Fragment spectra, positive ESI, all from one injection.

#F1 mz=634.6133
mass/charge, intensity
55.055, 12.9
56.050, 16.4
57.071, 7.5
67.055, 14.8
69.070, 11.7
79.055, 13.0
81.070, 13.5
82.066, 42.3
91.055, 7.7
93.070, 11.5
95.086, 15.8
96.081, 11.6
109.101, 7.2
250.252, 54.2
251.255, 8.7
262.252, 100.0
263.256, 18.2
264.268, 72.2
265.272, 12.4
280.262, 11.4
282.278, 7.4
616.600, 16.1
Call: Fragments are those of a ceramide. Mass fits Cer 41:2;O2, C41H79NO3, as [M+H]+. tR 5.1 min.
Assigned peaks: 264.268 C18H34N+; 262.252 C18H32N+; 109.101 C8H13+; 96.081 C6H10N+; 95.086 C7H11+; 93.070 C7H9+; 91.055 C7H7+; 82.066 C5H8N+; 81.070 C6H9+; 79.055 C6H7+; 69.070 C5H9+; 67.055 C5H7+; 57.071 C4H9+; 56.050 C3H6N+; 55.055 C4H7+

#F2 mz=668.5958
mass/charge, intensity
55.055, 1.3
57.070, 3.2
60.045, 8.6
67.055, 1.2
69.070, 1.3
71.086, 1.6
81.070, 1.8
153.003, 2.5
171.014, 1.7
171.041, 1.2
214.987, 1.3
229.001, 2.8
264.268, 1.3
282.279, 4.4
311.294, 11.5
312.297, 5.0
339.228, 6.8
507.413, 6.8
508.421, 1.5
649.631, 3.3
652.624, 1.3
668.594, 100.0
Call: [M+Na]+ of Cer 42:3;O2, C42H79NO3. This ion alone may not settle the call. Estimated probability 0.92. tR 5.2 min.
Assigned peaks: 668.594 C42H79NNaO3+ (precursor); 311.294 C20H39O2+; 282.279 C18H36NO+; 81.070 C6H9+; 71.086 C5H11+; 69.070 C5H9+; 67.055 C5H7+; 60.045 C2H6NO+; 57.070 C4H9+; 55.055 C4H7+

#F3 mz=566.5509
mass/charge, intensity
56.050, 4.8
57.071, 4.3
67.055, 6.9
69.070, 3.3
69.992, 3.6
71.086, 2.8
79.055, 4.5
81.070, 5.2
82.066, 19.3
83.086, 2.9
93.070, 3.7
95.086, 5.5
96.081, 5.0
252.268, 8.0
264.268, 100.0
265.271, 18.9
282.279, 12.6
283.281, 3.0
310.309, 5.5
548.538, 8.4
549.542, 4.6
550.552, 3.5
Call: [M+H]+ of Cer 18:1;O2/18:0, C36H71NO3 (rule-based lipid annotation). tR 4.8 min.
Assigned peaks: 548.538 C36H70NO2+; 282.279 C18H36NO+; 264.268 C18H34N+; 252.268 C17H34N+; 96.081 C6H10N+; 95.086 C7H11+; 82.066 C5H8N+; 81.070 C6H9+; 79.055 C6H7+; 67.055 C5H7+; 57.071 C4H9+; 56.050 C3H6N+

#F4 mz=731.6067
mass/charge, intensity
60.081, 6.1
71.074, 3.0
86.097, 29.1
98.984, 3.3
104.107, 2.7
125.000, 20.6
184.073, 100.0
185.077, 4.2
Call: Level 3: SM 36:1;O2 | C41H83N2O6P | [M+H]+. Only the total of carbons and double bonds is known. tR 5.3 min.
Assigned peaks: 184.073 C5H15NO4P+; 125.000 C2H6O4P+; 86.097 C5H12N+; 60.081 C3H10N+

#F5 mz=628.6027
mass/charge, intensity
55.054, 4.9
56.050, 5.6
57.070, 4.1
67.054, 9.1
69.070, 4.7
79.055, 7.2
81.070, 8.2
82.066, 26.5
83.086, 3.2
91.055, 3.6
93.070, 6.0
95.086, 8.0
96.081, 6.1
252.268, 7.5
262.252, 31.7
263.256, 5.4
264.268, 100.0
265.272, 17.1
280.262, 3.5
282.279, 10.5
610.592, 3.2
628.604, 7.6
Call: Level 3: Cer 42:3;O2 | C42H79NO3 | [M+H-H2O]+. tR 5.1 min.
Assigned peaks: 628.604 C42H78NO2+ (precursor); 282.279 C18H36NO+; 264.268 C18H34N+; 262.252 C18H32N+; 252.268 C17H34N+; 96.081 C6H10N+; 95.086 C7H11+; 93.070 C7H9+; 82.066 C5H8N+; 81.070 C6H9+; 79.055 C6H7+; 69.070 C5H9+; 67.054 C5H7+; 57.070 C4H9+; 56.050 C3H6N+; 55.054 C4H7+

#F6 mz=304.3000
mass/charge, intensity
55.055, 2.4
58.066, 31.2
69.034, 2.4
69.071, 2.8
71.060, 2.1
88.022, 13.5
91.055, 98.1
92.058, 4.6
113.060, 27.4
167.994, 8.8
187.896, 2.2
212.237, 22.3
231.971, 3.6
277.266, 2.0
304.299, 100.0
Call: [M]+ of C21H38N: Benzododecinium, CCCCCCCCCCCC[N+](C)(C)Cc1ccccc1, or an isomer much like it. Class: Benzene and substituted derivatives. Estimated probability 0.94. tR 4.9 min.
Chance of each structure for C21H38N [M]+: Benzododecinium, CCCCCCCCCCCC[N+](C)(C)Cc1ccccc1 0.94; something else 0.06
Assigned peaks: 304.299 C21H38N+ (precursor); 212.237 C14H30N+; 91.055 C7H7+; 58.066 C3H8N+

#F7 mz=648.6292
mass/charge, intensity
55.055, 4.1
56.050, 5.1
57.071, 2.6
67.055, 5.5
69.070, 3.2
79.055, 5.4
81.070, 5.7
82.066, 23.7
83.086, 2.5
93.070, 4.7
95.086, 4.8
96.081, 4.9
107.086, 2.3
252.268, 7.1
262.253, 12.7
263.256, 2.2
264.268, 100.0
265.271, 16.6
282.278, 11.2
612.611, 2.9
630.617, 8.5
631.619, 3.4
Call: Head-group and chain ions give ceramide: Cer 18:1;O2/24:1, C42H81NO3, [M+H]+. tR 5.4 min.
Assigned peaks: 630.617 C42H80NO2+; 282.278 C18H36NO+; 264.268 C18H34N+; 262.253 C18H32N+; 252.268 C17H34N+; 96.081 C6H10N+; 95.086 C7H11+; 93.070 C7H9+; 82.066 C5H8N+; 81.070 C6H9+; 79.055 C6H7+; 67.055 C5H7+; 56.050 C3H6N+; 55.055 C4H7+

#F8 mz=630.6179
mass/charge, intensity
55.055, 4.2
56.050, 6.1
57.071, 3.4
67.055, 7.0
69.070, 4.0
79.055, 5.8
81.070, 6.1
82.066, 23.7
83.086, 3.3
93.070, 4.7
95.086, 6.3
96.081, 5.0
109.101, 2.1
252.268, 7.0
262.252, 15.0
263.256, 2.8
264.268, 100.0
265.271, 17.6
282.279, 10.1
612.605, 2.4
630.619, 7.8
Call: Lipid: Cer 18:1;O2/24:1 (C42H81NO3, [M+H-H2O]+). Double-bond positions are not determined. tR 5.5 min.
Assigned peaks: 630.619 C42H80NO2+ (precursor); 282.279 C18H36NO+; 264.268 C18H34N+; 262.252 C18H32N+; 252.268 C17H34N+; 96.081 C6H10N+; 95.086 C7H11+; 93.070 C7H9+; 82.066 C5H8N+; 81.070 C6H9+; 79.055 C6H7+; 67.055 C5H7+; 56.050 C3H6N+; 55.055 C4H7+

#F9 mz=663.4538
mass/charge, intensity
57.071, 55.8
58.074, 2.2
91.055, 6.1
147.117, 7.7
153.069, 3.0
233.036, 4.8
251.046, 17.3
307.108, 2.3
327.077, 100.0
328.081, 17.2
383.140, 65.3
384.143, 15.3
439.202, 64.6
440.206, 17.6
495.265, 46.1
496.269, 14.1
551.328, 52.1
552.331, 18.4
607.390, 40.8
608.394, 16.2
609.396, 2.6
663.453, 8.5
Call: Tentative: Tris(2,4-di-tert-butylphenyl)phosphate (C42H63O4P, [M+H]+), CC(C)(C)c1ccc(OP(=O)(Oc2ccc(C(C)(C)C)cc2C(C)(C)C)Oc2ccc(C(C)(C)C)cc2C(C)(C)C)c(C(C)(C)C)c1, or a close isomer. tR 5.0 min.
Assigned peaks: 663.453 C42H64O4P+ (precursor); 607.390 C38H56O4P+; 551.328 C34H48O4P+; 495.265 C30H40O4P+; 439.202 C26H32O4P+; 383.140 C22H24O4P+; 327.077 C18H16O4P+

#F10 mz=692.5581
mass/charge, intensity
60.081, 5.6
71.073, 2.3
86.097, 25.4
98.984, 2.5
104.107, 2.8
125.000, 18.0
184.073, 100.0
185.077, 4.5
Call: ether phosphatidylcholine; PC O-30:0; C38H78NO7P; [M+H]+. tR 4.9 min.
Assigned peaks: 184.073 C5H15NO4P+; 125.000 C2H6O4P+; 86.097 C5H12N+; 60.081 C3H10N+

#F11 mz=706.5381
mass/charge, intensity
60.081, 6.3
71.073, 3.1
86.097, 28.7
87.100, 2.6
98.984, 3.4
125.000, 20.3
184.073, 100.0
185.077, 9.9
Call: phosphatidylcholine; PC 30:0; C38H76NO8P; [M+H]+. tR 4.9 min.
Assigned peaks: 184.073 C5H15NO4P+; 125.000 C2H6O4P+; 86.097 C5H12N+; 60.081 C3H10N+

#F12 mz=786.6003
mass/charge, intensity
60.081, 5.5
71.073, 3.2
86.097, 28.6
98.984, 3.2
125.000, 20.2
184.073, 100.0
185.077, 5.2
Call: phosphatidylcholine; PC 36:2; C44H84NO8P; [M+H]+. tR 5.2 min.
Assigned peaks: 184.073 C5H15NO4P+; 125.000 C2H6O4P+; 86.097 C5H12N+; 60.081 C3H10N+

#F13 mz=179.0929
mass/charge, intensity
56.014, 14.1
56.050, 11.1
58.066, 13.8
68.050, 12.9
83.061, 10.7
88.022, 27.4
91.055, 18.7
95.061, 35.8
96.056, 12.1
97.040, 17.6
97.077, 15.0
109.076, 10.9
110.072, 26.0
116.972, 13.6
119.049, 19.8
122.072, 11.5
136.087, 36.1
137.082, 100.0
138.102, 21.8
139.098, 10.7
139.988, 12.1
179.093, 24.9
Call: Composition C8H11N4O+; not identified further. Estimated probability 0.91. tR 5.0 min.
Chance of each structure for C8H10N4O [M+H]+: 5-methyl-3-[(4-methylpyrazol-1-yl)methyl]-1,2,4-oxadiazole, Cc1cnn(Cc2noc(C)n2)c1 0.07; 5-methyl-3-[(5-methylpyrazol-1-yl)methyl]-1,2,4-oxadiazole, Cc1nc(Cn2nccc2C)no1 0.05; something else 0.88
Assigned peaks: 179.093 C8H11N4O+ (precursor); 137.082 C6H9N4+; 136.087 C7H10N3+; 122.072 C6H8N3+; 110.072 C5H8N3+; 109.076 C6H9N2+; 97.077 C5H9N2+; 97.040 C4H5N2O+; 96.056 C4H6N3+; 95.061 C5H7N2+; 83.061 C4H7N2+; 68.050 C4H6N+; 58.066 C3H8N+; 56.050 C3H6N+; 56.014 C2H2NO+

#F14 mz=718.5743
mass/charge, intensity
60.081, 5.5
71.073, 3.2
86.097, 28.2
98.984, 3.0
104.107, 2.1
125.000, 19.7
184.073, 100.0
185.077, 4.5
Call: [M+H]+ of PC O-32:1, C40H80NO7P (rule-based lipid annotation). tR 5.0 min.
Assigned peaks: 184.073 C5H15NO4P+; 125.000 C2H6O4P+; 86.097 C5H12N+; 60.081 C3H10N+

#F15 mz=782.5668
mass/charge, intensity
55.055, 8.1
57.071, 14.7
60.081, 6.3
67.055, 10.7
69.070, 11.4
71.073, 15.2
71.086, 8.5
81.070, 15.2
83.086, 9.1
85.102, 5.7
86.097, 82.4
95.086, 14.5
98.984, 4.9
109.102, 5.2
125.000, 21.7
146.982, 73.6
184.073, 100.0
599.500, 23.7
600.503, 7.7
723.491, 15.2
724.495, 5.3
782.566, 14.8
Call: Composition C42H82NNaO8P+; not identified further. Estimated probability 0.95. tR 4.8 min.
Assigned peaks: 782.566 C42H82NNaO8P+ (precursor); 146.982 C2H5NaO4P+; 109.102 C8H13+; 95.086 C7H11+; 86.097 C5H12N+; 85.102 C6H13+; 83.086 C6H11+; 81.070 C6H9+; 71.086 C5H11+; 69.070 C5H9+; 67.055 C5H7+; 60.081 C3H10N+; 57.071 C4H9+; 55.055 C4H7+

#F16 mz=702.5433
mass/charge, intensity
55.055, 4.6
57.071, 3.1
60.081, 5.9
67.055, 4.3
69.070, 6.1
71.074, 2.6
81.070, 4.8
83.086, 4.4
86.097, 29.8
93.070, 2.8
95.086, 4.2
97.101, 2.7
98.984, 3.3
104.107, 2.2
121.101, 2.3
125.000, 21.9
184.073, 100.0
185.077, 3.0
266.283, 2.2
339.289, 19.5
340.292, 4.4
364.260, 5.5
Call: Composition C39H77NO7P+; not identified further. Estimated probability 0.97. tR 5.4 min.
Assigned peaks: 364.260 C18H39NO4P+; 339.289 C21H39O3+; 184.073 C5H15NO4P+; 125.000 C2H6O4P+; 95.086 C7H11+; 86.097 C5H12N+; 83.086 C6H11+; 81.070 C6H9+; 69.070 C5H9+; 67.055 C5H7+; 60.081 C3H10N+; 55.055 C4H7+

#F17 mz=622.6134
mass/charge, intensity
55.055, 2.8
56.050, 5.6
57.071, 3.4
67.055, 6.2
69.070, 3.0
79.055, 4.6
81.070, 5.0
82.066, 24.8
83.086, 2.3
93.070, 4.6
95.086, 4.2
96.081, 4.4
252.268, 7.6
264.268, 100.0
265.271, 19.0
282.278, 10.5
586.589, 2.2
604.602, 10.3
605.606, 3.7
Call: Lipid: Cer 18:1;O2/22:0 (C40H79NO3, [M+H]+). tR 5.4 min.
Assigned peaks: 604.602 C40H78NO2+; 264.268 C18H34N+; 252.268 C17H34N+; 96.081 C6H10N+; 95.086 C7H11+; 93.070 C7H9+; 82.066 C5H8N+; 81.070 C6H9+; 79.055 C6H7+; 67.055 C5H7+; 56.050 C3H6N+

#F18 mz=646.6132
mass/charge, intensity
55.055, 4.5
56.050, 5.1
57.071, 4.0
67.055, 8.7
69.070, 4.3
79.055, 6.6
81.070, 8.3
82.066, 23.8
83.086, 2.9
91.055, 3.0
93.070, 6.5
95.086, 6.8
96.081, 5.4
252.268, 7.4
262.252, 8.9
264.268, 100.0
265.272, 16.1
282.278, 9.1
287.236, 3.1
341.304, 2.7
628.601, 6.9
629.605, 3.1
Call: Level 3: Cer 18:1;O2/24:2 | C42H79NO3 | [M+H]+. Double-bond positions are not determined. tR 4.9 min.
Assigned peaks: 628.601 C42H78NO2+; 282.278 C18H36NO+; 264.268 C18H34N+; 262.252 C18H32N+; 252.268 C17H34N+; 96.081 C6H10N+; 95.086 C7H11+; 93.070 C7H9+; 82.066 C5H8N+; 81.070 C6H9+; 79.055 C6H7+; 69.070 C5H9+; 67.055 C5H7+; 56.050 C3H6N+; 55.055 C4H7+

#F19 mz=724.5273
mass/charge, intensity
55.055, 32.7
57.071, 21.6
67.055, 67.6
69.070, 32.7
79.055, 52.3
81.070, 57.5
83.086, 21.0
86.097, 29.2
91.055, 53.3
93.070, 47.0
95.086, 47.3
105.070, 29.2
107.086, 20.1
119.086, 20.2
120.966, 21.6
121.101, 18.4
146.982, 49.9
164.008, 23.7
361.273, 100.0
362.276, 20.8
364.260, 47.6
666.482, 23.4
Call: Composition C41H75NO7P+; not identified further. Class: Glycerophospholipids. Estimated probability 1.00. tR 5.4 min.
Assigned peaks: 364.260 C18H39NO4P+; 361.273 C23H37O3+; 121.101 C9H13+; 119.086 C9H11+; 107.086 C8H11+; 105.070 C8H9+; 95.086 C7H11+; 93.070 C7H9+; 91.055 C7H7+; 86.097 C5H12N+; 83.086 C6H11+; 81.070 C6H9+; 79.055 C6H7+; 69.070 C5H9+; 67.055 C5H7+; 57.071 C4H9+; 55.055 C4H7+

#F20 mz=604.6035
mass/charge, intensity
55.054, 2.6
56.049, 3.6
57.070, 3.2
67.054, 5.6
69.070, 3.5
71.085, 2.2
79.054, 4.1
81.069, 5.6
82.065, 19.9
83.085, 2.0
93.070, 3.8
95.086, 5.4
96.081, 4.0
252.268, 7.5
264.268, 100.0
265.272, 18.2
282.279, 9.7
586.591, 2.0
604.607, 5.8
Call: Head-group and chain ions give ceramide: Cer 18:1;O2/22:0, C40H79NO3, [M+H-H2O]+. Double-bond positions are not determined. tR 5.3 min.
Assigned peaks: 604.607 C40H78NO2+ (precursor); 282.279 C18H36NO+; 264.268 C18H34N+; 252.268 C17H34N+; 96.081 C6H10N+; 95.086 C7H11+; 82.065 C5H8N+; 81.069 C6H9+; 79.054 C6H7+; 67.054 C5H7+

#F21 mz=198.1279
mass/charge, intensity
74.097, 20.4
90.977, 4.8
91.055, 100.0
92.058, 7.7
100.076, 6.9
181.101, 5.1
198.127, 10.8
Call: Composition C14H16N+; not identified further. Class: Benzene and substituted derivatives. Estimated probability 1.00. tR 5.3 min.
Assigned peaks: 198.127 C14H16N+ (precursor); 181.101 C14H13+; 91.055 C7H7+

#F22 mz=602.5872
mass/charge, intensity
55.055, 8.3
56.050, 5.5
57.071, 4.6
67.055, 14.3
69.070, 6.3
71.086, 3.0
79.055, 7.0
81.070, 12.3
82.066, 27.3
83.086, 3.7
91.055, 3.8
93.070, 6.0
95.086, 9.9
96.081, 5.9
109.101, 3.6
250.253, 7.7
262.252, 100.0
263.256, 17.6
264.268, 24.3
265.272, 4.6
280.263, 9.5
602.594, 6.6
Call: Composition C40H76NO2+; not identified further. Estimated probability 1.00. tR 4.9 min.
Assigned peaks: 602.594 C40H76NO2+ (precursor); 280.263 C18H34NO+; 264.268 C18H34N+; 262.252 C18H32N+; 250.253 C17H32N+; 96.081 C6H10N+; 95.086 C7H11+; 93.070 C7H9+; 82.066 C5H8N+; 81.070 C6H9+; 79.055 C6H7+; 69.070 C5H9+; 67.055 C5H7+; 57.071 C4H9+; 56.050 C3H6N+; 55.055 C4H7+

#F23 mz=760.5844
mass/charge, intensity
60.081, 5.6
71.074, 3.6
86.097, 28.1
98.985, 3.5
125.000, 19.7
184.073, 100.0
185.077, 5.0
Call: Lipid: PC 34:1 (C42H82NO8P, [M+H]+). tR 5.0 min.
Assigned peaks: 184.073 C5H15NO4P+; 125.000 C2H6O4P+; 86.097 C5H12N+; 60.081 C3H10N+

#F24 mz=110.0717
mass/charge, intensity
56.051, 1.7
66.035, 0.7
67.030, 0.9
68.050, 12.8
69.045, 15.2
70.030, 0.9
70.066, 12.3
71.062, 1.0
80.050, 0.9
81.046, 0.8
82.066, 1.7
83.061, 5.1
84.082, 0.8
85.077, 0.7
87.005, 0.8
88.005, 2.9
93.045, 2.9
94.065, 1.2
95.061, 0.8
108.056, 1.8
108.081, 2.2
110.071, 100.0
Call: Composition C5H8N3+; not identified further. Estimated probability 1.00. tR 4.9 min.
Assigned peaks: 110.071 C5H8N3+ (precursor); 93.045 C5H5N2+; 83.061 C4H7N2+; 81.046 C4H5N2+; 71.062 C3H7N2+; 70.066 C4H8N+; 69.045 C3H5N2+; 68.050 C4H6N+

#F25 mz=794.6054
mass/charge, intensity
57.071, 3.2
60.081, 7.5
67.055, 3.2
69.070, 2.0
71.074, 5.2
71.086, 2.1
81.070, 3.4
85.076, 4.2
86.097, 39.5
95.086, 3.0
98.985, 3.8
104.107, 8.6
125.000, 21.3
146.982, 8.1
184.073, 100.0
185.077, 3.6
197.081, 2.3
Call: [M+H]+ of PC O-38:5, C46H84NO7P. Estimated probability 0.93. tR 5.1 min.
Assigned peaks: 184.073 C5H15NO4P+; 125.000 C2H6O4P+; 104.107 C5H14NO+; 86.097 C5H12N+; 60.081 C3H10N+

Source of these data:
Mass spectrometer: Q Exactive Plus
Study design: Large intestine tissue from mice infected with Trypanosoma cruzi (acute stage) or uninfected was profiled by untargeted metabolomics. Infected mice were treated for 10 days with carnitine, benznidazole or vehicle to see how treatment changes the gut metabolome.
Run type: pooled QC
Method: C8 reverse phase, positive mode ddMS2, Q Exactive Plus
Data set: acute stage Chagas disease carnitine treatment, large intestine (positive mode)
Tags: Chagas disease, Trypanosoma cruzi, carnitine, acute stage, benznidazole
